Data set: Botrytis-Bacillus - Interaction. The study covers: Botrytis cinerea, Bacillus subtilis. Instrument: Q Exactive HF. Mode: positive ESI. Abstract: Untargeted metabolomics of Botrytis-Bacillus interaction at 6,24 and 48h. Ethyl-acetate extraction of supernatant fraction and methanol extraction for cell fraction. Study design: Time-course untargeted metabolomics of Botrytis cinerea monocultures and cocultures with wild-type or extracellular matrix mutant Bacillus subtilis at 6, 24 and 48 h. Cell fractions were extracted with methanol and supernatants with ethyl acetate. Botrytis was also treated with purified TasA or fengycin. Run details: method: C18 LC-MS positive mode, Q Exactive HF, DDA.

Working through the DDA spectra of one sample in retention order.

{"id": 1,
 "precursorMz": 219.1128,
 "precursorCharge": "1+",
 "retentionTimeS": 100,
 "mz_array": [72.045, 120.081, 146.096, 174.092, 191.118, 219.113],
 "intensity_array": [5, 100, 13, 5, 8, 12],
 "annotation": ["C3H6NO+ (C9H9NO lost)", "C8H10N+ (C4H5NO2 lost)", "C10H12N+ (C2H3NO2 lost)", "C11H12NO+ (CH3NO lost)", "C11H15N2O+ (CO lost)", "C12H15N2O2+ precursor"]}
Assignment: Composition C12H15N2O2+; not identified further. Class: Carboxylic acids and derivatives.
Possible structures for C12H14N2O2 [M+H]+ (probability): Cyclo(L-Phe-Ala), CC1NC(=O)C(Cc2ccccc2)NC1=O: 0.46; something else: 0.54

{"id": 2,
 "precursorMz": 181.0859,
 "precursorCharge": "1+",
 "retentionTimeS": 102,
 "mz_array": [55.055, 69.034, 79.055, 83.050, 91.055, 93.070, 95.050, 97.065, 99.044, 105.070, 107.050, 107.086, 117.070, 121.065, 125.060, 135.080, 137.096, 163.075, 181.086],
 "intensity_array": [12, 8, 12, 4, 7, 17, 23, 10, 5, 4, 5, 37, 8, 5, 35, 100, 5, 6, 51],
 "annotation": ["C4H7+ (C6H6O3 lost)", "C4H5O+ (C6H8O2 lost)", "C6H7+ (C4H6O3 lost)", "C5H7O+ (C5H6O2 lost)", "C7H7+ (C3H6O3 lost)", "C7H9+ (C3H4O3 lost)", "C6H7O+ (C4H6O2 lost)", "C6H9O+ (C4H4O2 lost)", "C5H7O2+ (C5H6O lost)", "C8H9+ (C2H4O3 lost)", "C7H7O+ (C3H6O2 lost)", "C8H11+ (C2H2O3 lost)", "C9H9+ (CH2O2 + H2O lost)", "C8H9O+ (C2H4O2 lost)", "C7H9O2+ (C3H4O lost)", "C9H11O+ (CH2O2 lost)", "C9H13O+ (CO2 lost)", "C10H11O2+ (H2O lost)", "C10H13O3+ precursor"]}
Assignment: Composition C10H13O3+; not identified further.

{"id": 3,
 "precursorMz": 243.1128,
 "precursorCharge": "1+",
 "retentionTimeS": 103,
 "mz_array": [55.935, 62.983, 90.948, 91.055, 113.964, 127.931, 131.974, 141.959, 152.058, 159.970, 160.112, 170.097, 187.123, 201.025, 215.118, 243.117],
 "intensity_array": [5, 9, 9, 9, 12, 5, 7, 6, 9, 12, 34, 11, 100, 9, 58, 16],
 "annotation": ["", "", "", "C7H7+ (C7H8N2O2 lost)", "", "", "", "", "", "", "C11H14N+ (C3HNO2 lost)", "C12H12N+ (C2H3NO2 lost)", "C12H15N2+ (C2O2 lost)", "", "C13H15N2O+ (CO lost)", ""]}
Assignment: Composition C14H15N2O2+; not identified further.
